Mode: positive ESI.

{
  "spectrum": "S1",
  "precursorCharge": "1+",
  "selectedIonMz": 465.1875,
  "peakList": [[164.071,100.0,"C9H10NO2+"],[122.060,80.2,"C7H8NO+"],[313.118,70.0,"C17H17N2O4+"],[266.103,39.1,"C13H16NO5+"],[182.081,33.9,"C9H12NO3+"],[285.124,25.0,"C16H17N2O3+"],[327.134,23.1,"C18H19N2O4+"],[284.113,16.3,"C13H18NO6+"],[136.076,15.2,"C8H10NO+"],[303.050,13.6,"C15H11O7+"],[309.124,13.4],[465.186,8.8,"C22H29N2O9+ (precursor)"],[303.134,8.3,"C16H19N2O4+"],[281.129,8.1,"C17H17N2O2+"],[218.081,7.7,"C12H12NO3+"],[248.091,7.2,"C13H14NO4+"],[345.143,6.1],[124.076,6.0,"C7H10NO+"],[206.082,4.9,"C11H12NO3+"],[393.144,4.6,"C22H21N2O5+ (H8O4 lost)"],[152.071,4.3,"C8H10NO2+"]]
}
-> Likely formula C22H28N2O9 ([M+H]+, ion C22H29N2O9+). Retention time: 267 s.

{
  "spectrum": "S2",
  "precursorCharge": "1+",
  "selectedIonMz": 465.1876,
  "peakList": [[313.118,100.0,"C17H17N2O4+"],[285.123,43.7,"C16H17N2O3+"],[122.060,20.4,"C7H8NO+"],[327.134,17.7,"C18H19N2O4+"],[309.123,15.5],[303.134,14.3,"C16H19N2O4+"],[303.050,13.8,"C15H11O7+"],[281.128,12.6,"C17H17N2O2+"],[465.188,11.9,"C22H29N2O9+ (precursor)"],[164.071,7.6,"C9H10NO2+"],[182.082,6.1,"C9H12NO3+"],[267.114,5.3,"C16H15N2O2+"],[447.179,4.9],[243.113,4.1,"C14H15N2O2+"],[393.144,4.1,"C22H21N2O5+ (H8O4 lost)"]]
}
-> Likely formula C22H28N2O9 ([M+H]+, ion C22H29N2O9+). Retention time: 269 s.

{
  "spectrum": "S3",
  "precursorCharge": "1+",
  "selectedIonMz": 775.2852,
  "peakList": [[385.129,100.0,"C21H21O7+"],[417.155,61.9,"C22H25O8+"],[167.070,61.3,"C9H11O3+"],[181.050,54.8,"C9H9O4+"],[775.288,36.5,"C38H47O17+ (precursor)"],[163.039,34.3,"C9H7O3+"],[387.145,26.4,"C21H23O7+"],[357.134,23.0,"C20H21O6+"],[613.230,22.9,"C32H37O12+"],[235.096,22.8,"C13H15O4+"],[233.082,20.0,"C13H13O4+"],[287.055,19.9,"C15H11O6+"],[173.060,16.6,"C11H9O2+"],[164.043,16.3],[288.059,11.9],[205.086,9.9,"C12H13O3+"],[147.044,7.6,"C9H7O2+"],[415.140,7.2,"C22H23O8+"],[747.694,6.8],[289.061,6.1],[165.044,5.7],[85.029,5.7,"C4H5O2+"],[108.008,5.5],[543.502,5.5],[145.977,5.1],[177.056,4.9,"C10H9O3+"],[191.069,4.7]]
}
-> The ion is C38H47O17+. Likely class: Lignan glycosides. Retention time: 271 s.

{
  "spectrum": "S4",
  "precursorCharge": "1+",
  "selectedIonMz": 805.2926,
  "peakList": [[385.129,100.0,"C21H21O7+"],[417.155,88.2,"C22H25O8+"],[167.070,79.4,"C9H11O3+"],[643.238,63.9,"C33H39O13+"],[181.050,62.4,"C9H9O4+"],[357.133,32.8,"C20H21O6+"],[387.144,29.4,"C21H23O7+"],[233.081,29.0,"C13H13O4+"],[235.097,23.3,"C13H15O4+"],[805.295,22.6,"C39H49O18+ (precursor)"],[209.081,12.4,"C11H13O4+"],[173.060,11.8,"C11H9O2+"],[234.088,10.9,"C13H14O4+•"],[415.139,10.3,"C22H23O8+"],[177.055,10.1,"C10H9O3+"],[205.086,9.3,"C12H13O3+"],[333.902,8.0],[403.138,7.8,"C21H23O8+"],[397.126,7.8],[163.040,6.7,"C9H7O3+"],[153.018,6.2,"C7H5O4+"],[416.142,6.1],[440.384,6.0],[337.103,5.6],[325.109,5.5,"C19H17O5+"],[201.054,5.4,"C12H9O3+"],[195.065,5.2,"C10H11O4+"],[800.668,5.1]]
}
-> The ion is C39H49O18+. Likely class: Lignan glycosides. Retention time: 272 s.

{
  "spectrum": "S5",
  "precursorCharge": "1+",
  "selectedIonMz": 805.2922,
  "peakList": [[385.128,100.0,"C21H21O7+"],[167.070,71.6,"C9H11O3+"],[181.050,61.2,"C9H9O4+"],[643.239,60.1,"C33H39O13+"],[417.155,52.2,"C22H25O8+"],[233.081,24.0,"C13H13O4+"],[357.134,23.5,"C20H21O6+"],[387.143,20.9,"C21H23O7+"],[235.095,19.7],[175.148,19.3,"C13H19+"],[805.304,19.0],[173.060,16.3,"C11H9O2+"],[209.081,13.9,"C11H13O4+"],[415.138,13.2,"C22H23O8+"],[177.055,11.2,"C10H9O3+"],[205.086,8.9,"C12H13O3+"],[403.141,7.5,"C21H23O8+"],[234.088,7.3],[397.130,6.8,"C22H21O7+"],[416.149,6.6],[85.029,6.2,"C4H5O2+"],[195.064,4.8],[193.086,4.6,"C11H13O3+"],[802.494,4.6],[203.071,4.5,"C12H11O3+"],[258.933,4.1]]
}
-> The ion is C39H49O18+. Retention time: 273 s.

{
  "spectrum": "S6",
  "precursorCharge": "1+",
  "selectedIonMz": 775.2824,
  "peakList": [[385.128,100.0,"C21H21O7+"],[167.070,67.0,"C9H11O3+"],[181.050,62.4,"C9H9O4+"],[417.154,53.4,"C22H25O8+"],[387.145,45.9,"C21H23O7+"],[775.284,31.5,"C38H47O17+ (precursor)"],[357.133,29.5,"C20H21O6+"],[613.227,23.2,"C32H37O12+"],[137.060,21.9,"C8H9O2+"],[235.097,21.6,"C13H15O4+"],[147.044,19.8,"C9H7O2+"],[233.081,19.8,"C13H13O4+"],[173.060,13.1,"C11H9O2+"],[205.086,13.0,"C12H13O3+"],[303.049,9.2],[177.055,9.1,"C10H9O3+"],[97.029,8.0,"C5H5O2+"],[317.067,7.7,"C16H13O7+"],[353.026,7.2],[85.029,6.8,"C4H5O2+"],[415.140,6.6,"C22H23O8+"],[186.940,6.2],[123.861,6.1]]
}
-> The ion is C38H47O17+. Retention time: 278 s.

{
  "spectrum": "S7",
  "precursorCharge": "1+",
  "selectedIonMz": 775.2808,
  "peakList": [[385.129,100.0,"C21H21O7+"],[167.070,59.9,"C9H11O3+"],[181.050,57.4,"C9H9O4+"],[417.156,34.8,"C22H25O8+"],[775.280,29.4,"C38H47O17+ (precursor)"],[387.145,28.3,"C21H23O7+"],[235.096,26.1,"C13H15O4+"],[357.133,24.2,"C20H21O6+"],[233.081,20.9,"C13H13O4+"],[613.226,20.6],[173.060,14.4,"C11H9O2+"],[147.044,13.2,"C9H7O2+"],[205.086,9.7,"C12H13O3+"],[415.140,8.2,"C22H23O8+"],[137.060,6.5,"C8H9O2+"],[179.070,5.9,"C10H11O3+"],[355.116,5.3],[127.039,4.9,"C6H7O3+"],[342.107,4.7],[403.138,4.3,"C21H23O8+"],[325.107,4.2,"C19H17O5+"],[515.164,4.2],[191.071,4.0,"C11H11O3+"]]
}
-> The ion is C38H47O17+. Likely class: Lignan glycosides. Retention time: 280 s.

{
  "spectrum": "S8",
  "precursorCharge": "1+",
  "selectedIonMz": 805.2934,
  "peakList": [[177.055,100.0,"C10H9O3+"],[385.128,79.2,"C21H21O7+"],[643.238,47.2,"C33H39O13+"],[181.050,43.6,"C9H9O4+"],[167.070,42.2,"C9H11O3+"],[178.058,37.1],[303.050,25.1,"C15H11O7+"],[357.133,23.2,"C20H21O6+"],[417.156,21.6,"C22H25O8+"],[235.097,19.2,"C13H15O4+"],[233.081,17.8,"C13H13O4+"],[304.053,15.5],[387.143,15.2,"C21H23O7+"],[305.055,13.7],[805.295,10.4,"C39H49O18+ (precursor)"],[179.060,10.3],[415.140,9.2,"C22H23O8+"],[234.090,8.9],[173.060,8.4,"C11H9O2+"],[209.080,7.2],[397.129,6.5,"C22H21O7+"],[205.086,5.9,"C12H13O3+"],[340.111,5.7],[322.099,5.5],[153.018,5.3,"C7H5O4+"],[85.029,5.2,"C4H5O2+"],[747.682,5.1],[403.135,4.8,"C28H19O3+"]]
}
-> The ion is C39H49O18+. Likely class: Lignan glycosides. Retention time: 280 s.

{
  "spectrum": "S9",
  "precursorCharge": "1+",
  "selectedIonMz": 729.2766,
  "peakList": [[339.123,100.0,"C20H19O5+"],[153.055,65.1,"C8H9O3+"],[307.097,41.9,"C19H15O4+"],[351.123,33.1,"C21H19O5+"],[167.071,24.2,"C9H11O3+"],[319.096,11.1,"C20H15O4+"],[341.139,10.9,"C20H21O5+"],[187.075,7.7,"C12H11O2+"],[229.086,7.3,"C14H13O3+"],[323.129,7.1,"C20H19O4+"],[216.078,6.4],[321.110,5.6],[279.102,5.5,"C18H15O3+"],[161.060,5.1,"C10H9O2+"],[251.106,4.9,"C17H15O2+"],[353.140,4.8,"C21H21O5+"],[179.070,4.8,"C10H11O3+"],[309.113,4.7,"C19H17O4+"],[175.076,4.3,"C11H11O2+"]]
}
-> The ion is C37H45O15+. Retention time: 281 s.

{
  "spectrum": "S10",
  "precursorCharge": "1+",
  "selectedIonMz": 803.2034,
  "peakList": [[177.055,100.0,"C10H9O3+"],[303.050,47.3,"C15H11O7+"],[339.108,12.0,"C16H19O8+"],[321.097,11.4,"C16H17O7+"],[145.029,5.4,"C9H5O2+"]]
}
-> The ion is C37H39O20+. Retention time: 282 s.

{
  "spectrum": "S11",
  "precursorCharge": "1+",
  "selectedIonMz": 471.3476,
  "peakList": [[407.331,100.0,"C29H43O+ (CH2O2 + H2O lost)"],[205.159,97.4,"C14H21O+"],[453.337,87.6,"C30H45O3+ (H2O lost)"],[425.342,83.1,"C29H45O2+ (CH2O2 lost)"],[201.164,67.3,"C15H21+"],[219.174,58.4,"C15H23O+"],[189.164,56.5,"C14H21+"],[177.164,52.2,"C13H21+"],[471.347,50.2,"C30H47O4+ (precursor)"],[203.179,43.1,"C15H23+"],[175.148,32.6,"C13H19+"],[187.148,31.8,"C14H19+"],[395.331,30.0,"C28H43O+ (C2H4O3 lost)"],[119.086,26.7,"C9H11+"],[207.174,21.9,"C14H23O+"],[95.086,21.3,"C7H11+"],[159.117,20.4,"C12H15+"],[121.101,19.1,"C9H13+"],[265.179,19.0,"C16H25O3+"],[163.148,17.1,"C12H19+"],[215.179,16.8,"C16H23+"],[109.102,16.5,"C8H13+"],[133.101,15.8,"C10H13+"],[441.338,15.8,"C29H45O3+ (CH2O lost)"],[161.132,15.3,"C12H17+"],[147.117,15.2,"C11H15+"],[149.133,15.1,"C11H17+"],[191.180,14.6,"C14H23+"]]
}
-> The ion is C30H47O4+. Likely class: Prenol lipids. Retention time: 283 s.

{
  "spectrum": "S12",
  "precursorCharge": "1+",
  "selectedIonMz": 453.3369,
  "peakList": [[453.337,100.0,"C30H45O3+ (precursor)"],[201.164,47.6,"C15H21+"],[203.180,36.8,"C15H23+"],[189.164,34.8,"C14H21+"],[187.148,24.2,"C14H19+"],[159.117,20.3,"C12H15+"],[215.180,19.3,"C16H23+"],[177.164,19.2,"C13H21+"],[407.331,16.4,"C29H43O+ (CH2O2 lost)"],[119.086,15.1,"C9H11+"],[175.148,13.8,"C13H19+"],[191.180,13.7,"C14H23+"],[145.101,13.3,"C11H13+"],[173.133,12.5,"C13H17+"],[95.086,11.4,"C7H11+"],[149.133,11.0,"C11H17+"],[109.101,9.7,"C8H13+"],[135.117,9.4,"C10H15+"],[121.101,9.0,"C9H13+"],[147.117,8.9,"C11H15+"],[133.101,8.1,"C10H13+"],[163.148,7.6,"C12H19+"],[161.133,7.6,"C12H17+"],[217.195,7.5,"C16H25+"],[205.159,7.3,"C14H21O+"],[199.148,6.9,"C15H19+"],[107.086,6.0,"C8H11+"],[213.164,5.8,"C16H21+"]]
}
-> The ion is C30H45O3+. Likely class: Prenol lipids. Retention time: 283 s.

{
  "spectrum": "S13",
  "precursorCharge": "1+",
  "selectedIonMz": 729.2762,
  "peakList": [[339.123,100.0,"C20H19O5+"],[153.055,65.6,"C8H9O3+"],[307.096,44.1,"C19H15O4+"],[351.122,36.6,"C21H19O5+"],[167.070,26.1,"C9H11O3+"],[341.140,10.8,"C20H21O5+"],[321.112,9.0,"C20H17O4+"],[229.086,8.9,"C14H13O3+"],[319.097,8.5,"C20H15O4+"],[279.101,6.9,"C18H15O3+"],[187.076,6.5,"C12H11O2+"],[323.128,6.5,"C20H19O4+"],[177.055,5.6,"C10H9O3+"],[309.112,5.6,"C19H17O4+"],[207.065,4.9,"C11H11O4+"],[161.060,4.6,"C10H9O2+"],[499.180,4.1,"C23H31O12+"],[544.047,4.0]]
}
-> The ion is C37H45O15+. Retention time: 283 s.

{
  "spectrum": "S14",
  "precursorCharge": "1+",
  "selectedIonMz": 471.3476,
  "peakList": [[407.331,100.0,"C29H43O+ (CH2O2 + H2O lost)"],[453.337,93.5,"C30H45O3+ (H2O lost)"],[425.343,87.4,"C29H45O2+ (CH2O2 lost)"],[205.159,84.7,"C14H21O+"],[201.164,64.1,"C15H21+"],[219.174,53.9,"C15H23O+"],[189.164,50.1,"C14H21+"],[177.164,47.7,"C13H21+"],[203.179,43.5,"C15H23+"],[471.347,41.5,"C30H47O4+ (precursor)"],[425.148,41.1],[395.331,36.2,"C28H43O+ (C2H4O3 lost)"],[187.147,33.1,"C14H19+"],[175.148,29.7,"C13H19+"],[305.107,28.7],[281.106,27.1],[163.148,22.8,"C12H19+"],[121.101,22.3,"C9H13+"],[133.101,22.2,"C10H13+"],[191.179,21.8,"C14H23+"],[119.086,21.6,"C9H11+"],[379.300,21.5,"C27H39O+ (C3H8O3 lost)"],[161.133,18.2,"C12H17+"],[179.143,18.1,"C12H19O+"],[323.117,17.7],[207.174,17.7,"C14H23O+"],[291.194,17.5],[265.180,16.9,"C16H25O3+"]]
}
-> The ion is C30H47O4+. Likely class: Prenol lipids. Retention time: 284 s.

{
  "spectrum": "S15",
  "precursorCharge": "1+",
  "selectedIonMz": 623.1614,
  "peakList": [[357.061,100.0,"C18H13O8+"],[477.103,56.3,"C22H21O12+"],[441.082,11.7,"C22H17O10+"],[411.072,6.5,"C21H15O9+"],[85.029,6.2,"C4H5O2+"],[423.072,4.8],[71.050,4.0,"C4H7O+"]]
}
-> Likely formula C28H30O16 ([M+H]+, ion C28H31O16+). Likely class: Flavonoids. Retention time: 284 s.

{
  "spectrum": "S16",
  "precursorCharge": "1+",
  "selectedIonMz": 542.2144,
  "peakList": [[492.177,100.0,"C26H26N3O7+ (CH6O2 lost)"],[166.086,98.9,"C9H12NO2+"],[359.124,29.6,"C18H19N2O6+"],[464.183,28.5,"C25H26N3O6+ (C2H6O3 lost)"],[371.123,21.6,"C19H19N2O6+"],[229.144,21.2,"C12H21O4+"],[446.173,20.1,"C25H24N3O5+ (C2H8O4 lost)"],[339.097,19.4,"C18H15N2O5+"],[138.091,17.4,"C8H12NO+"],[327.097,14.7,"C17H15N2O5+"],[311.102,14.3,"C17H15N2O4+"],[524.206,12.1,"C27H30N3O8+ (H2O lost)"],[355.130,10.4,"C19H19N2O5+"],[474.167,9.9,"C26H24N3O6+ (CH8O3 lost)"],[259.110,9.6],[466.194,7.5],[448.185,7.3],[206.081,6.9,"C11H12NO3+"],[380.204,6.2],[353.113,6.0,"C19H17N2O5+"],[301.121,5.9],[142.900,5.8],[406.973,5.7],[340.827,5.5],[57.910,5.2]]
}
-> Likely formula C27H31N3O9 ([M+H]+, ion C27H32N3O9+). Retention time: 285 s.

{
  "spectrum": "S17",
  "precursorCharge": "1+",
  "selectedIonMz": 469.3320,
  "peakList": [[191.180,100.0,"C14H23+"],[233.154,70.7,"C15H21O2+"],[469.332,53.8,"C30H45O4+ (precursor)"],[187.148,43.8,"C14H19+"],[203.180,40.1,"C15H23+"],[279.159,27.3,"C16H23O4+"],[217.195,21.9,"C16H25+"],[205.195,16.5,"C15H25+"],[219.138,14.6,"C14H19O2+"],[109.102,14.4,"C8H13+"],[189.164,14.1,"C14H21+"],[95.086,13.6,"C7H11+"],[121.102,13.6,"C9H13+"],[135.117,13.2,"C10H15+"],[149.133,12.5,"C11H17+"],[173.133,12.4,"C13H17+"],[147.117,10.9,"C11H15+"],[265.144,10.2,"C15H21O4+"],[119.086,8.5,"C9H11+"],[205.159,8.3,"C14H21O+"],[161.133,8.0,"C12H17+"],[123.117,7.8,"C9H15+"],[133.101,7.6,"C10H13+"],[137.133,7.1,"C10H17+"],[231.138,6.4,"C15H19O2+"],[107.086,6.2,"C8H11+"],[163.148,5.9,"C12H19+"],[175.148,5.8,"C13H19+"]]
}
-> The ion is C30H45O4+. Likely class: Prenol lipids. Retention time: 288 s.

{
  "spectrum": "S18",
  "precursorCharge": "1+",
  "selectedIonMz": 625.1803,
  "peakList": [[301.071,100.0,"C16H13O6+"],[177.055,28.3,"C10H9O3+"],[463.124,27.3,"C22H23O11+"],[287.056,8.9,"C15H11O6+"],[85.029,8.7,"C4H5O2+"],[317.065,4.9,"C16H13O7+"]]
}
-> The ion is C28H33O16+. Likely class: Flavonoids. Retention time: 289 s.

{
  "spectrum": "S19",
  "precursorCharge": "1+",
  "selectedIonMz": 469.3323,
  "peakList": [[191.180,100.0,"C14H23+"],[233.154,65.7,"C15H21O2+"],[469.332,48.0,"C30H45O4+ (precursor)"],[187.148,42.8,"C14H19+"],[203.180,40.0,"C15H23+"],[95.086,21.0,"C7H11+"],[279.159,20.9,"C16H23O4+"],[173.133,20.3,"C13H17+"],[135.117,16.4,"C10H15+"],[205.195,16.0,"C15H25+"],[217.195,16.0,"C16H25+"],[121.102,15.4,"C9H13+"],[189.164,14.9,"C14H21+"],[109.102,14.5,"C8H13+"],[177.055,12.8,"C10H9O3+"],[149.132,12.5,"C11H17+"],[219.138,11.4,"C14H19O2+"],[119.085,11.4,"C9H11+"],[123.117,11.3,"C9H15+"],[147.117,10.1,"C11H15+"],[161.132,9.8,"C12H17+"],[175.147,9.5],[81.071,8.9,"C6H9+"],[207.138,8.5,"C13H19O2+"],[423.327,8.3,"C29H43O2+ (CH2O2 lost)"],[265.145,7.9,"C15H21O4+"],[107.086,7.1,"C8H11+"],[161.096,6.9,"C11H13O+"]]
}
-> The ion is C30H45O4+. Likely class: Prenol lipids. Retention time: 290 s.

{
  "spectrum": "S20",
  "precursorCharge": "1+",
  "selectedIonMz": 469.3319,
  "peakList": [[191.180,100.0,"C14H23+"],[233.154,62.7,"C15H21O2+"],[469.332,57.3,"C30H45O4+ (precursor)"],[187.148,41.7,"C14H19+"],[203.180,37.9,"C15H23+"],[279.159,26.7,"C16H23O4+"],[217.195,20.6,"C16H25+"],[189.164,16.3,"C14H21+"],[205.195,15.1,"C15H25+"],[95.086,14.1,"C7H11+"],[135.117,12.5,"C10H15+"],[219.138,12.4,"C14H19O2+"],[109.102,12.0,"C8H13+"],[173.132,11.9,"C13H17+"],[149.133,11.9,"C11H17+"],[121.101,10.6,"C9H13+"],[161.133,9.3,"C12H17+"],[119.086,8.6,"C9H11+"],[147.117,8.6,"C11H15+"],[265.144,8.6,"C15H21O4+"],[123.117,8.0,"C9H15+"],[163.149,7.7,"C12H19+"],[137.133,7.6,"C10H17+"],[205.159,7.5,"C14H21O+"],[423.326,6.9,"C29H43O2+ (CH2O2 lost)"],[159.117,6.4,"C12H15+"],[175.148,6.4,"C13H19+"],[133.101,6.2,"C10H13+"]]
}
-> The ion is C30H45O4+. Likely class: Prenol lipids. Retention time: 291 s.

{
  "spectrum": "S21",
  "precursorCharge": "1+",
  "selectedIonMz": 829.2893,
  "peakList": [[829.289,100.0,"C39H50NaO18+ (precursor)"],[667.237,43.1,"C33H40NaO13+"],[395.132,20.1,"C17H24NaO9+"],[381.116,15.3,"C16H22NaO9+"],[205.048,10.2,"C9H10NaO4+"],[440.144,9.7,"C22H25NaO8+•"],[746.313,6.1],[326.206,5.3],[249.071,5.0],[334.321,4.8],[345.223,4.7,"C25H29O+"],[114.942,4.4],[139.969,4.0],[62.945,3.8]]
}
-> Likely formula C39H50O18 ([M+Na]+, ion C39H50NaO18+). Retention time: 297 s.
Possible structures for C39H50O18 [M+Na]+ (probability): COc1cc(C2OCC3C(c4cc(OC)c(OC(CO)C(O)c5cc(OC)c(OC6OC(CO)C(O)C(O)C6O)c(OC)c5)c(OC)c4)OCC23)cc(OC)c1O 29%; COc1cc(C(O)C(CO)Oc2c(OC)cc(C3OCC4C(c5cc(OC)c(OC6OC(CO)C(O)C(O)C6O)c(OC)c5)OCC34)cc2OC)cc(OC)c1O 7%; COc1cc(C2OCC3C(c4cc(OC)c(OC(CO)C(O)c5ccc(OC)c(OC6OC(CO)C(O)C(O)C6O)c5OC)c(OC)c4)OCC23)cc(OC)c1O (in silico) 3%; not listed 61%

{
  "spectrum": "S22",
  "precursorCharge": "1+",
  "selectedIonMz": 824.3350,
  "peakList": [[209.081,100.0,"C11H13O4+"],[191.070,42.2,"C11H11O3+"],[181.050,28.1,"C9H9O4+"],[417.153,20.4,"C22H25O8+"],[181.086,16.8,"C10H13O3+"],[177.055,16.1,"C10H9O3+"],[167.070,15.4,"C9H11O3+"],[149.060,12.6,"C9H9O2+"],[263.092,12.3,"C14H15O5+"],[385.128,10.3,"C21H21O7+"],[153.091,5.7,"C9H13O2+"],[93.034,5.1,"C6H5O+"],[357.134,4.3,"C20H21O6+"]]
}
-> Likely formula C39H50O18 ([M+NH4]+, ion C39H54NO18+). Likely class: Lignan glycosides. Retention time: 299 s.
Possible structures for C39H50O18 [M+NH4]+ (probability): COc1cc(C2OCC3C(c4cc(OC)c(OC(CO)C(O)c5cc(OC)c(OC6OC(CO)C(O)C(O)C6O)c(OC)c5)c(OC)c4)OCC23)cc(OC)c1O 9%; COc1cc(C(O)C(CO)Oc2c(OC)cc(C3OCC4C(c5cc(OC)c(OC6OC(CO)C(O)C(O)C6O)c(OC)c5)OCC34)cc2OC)cc(OC)c1O 7%; not listed 84%

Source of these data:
Source: Celosia argentea
MS platform: Orbitrap Fusion
Sample: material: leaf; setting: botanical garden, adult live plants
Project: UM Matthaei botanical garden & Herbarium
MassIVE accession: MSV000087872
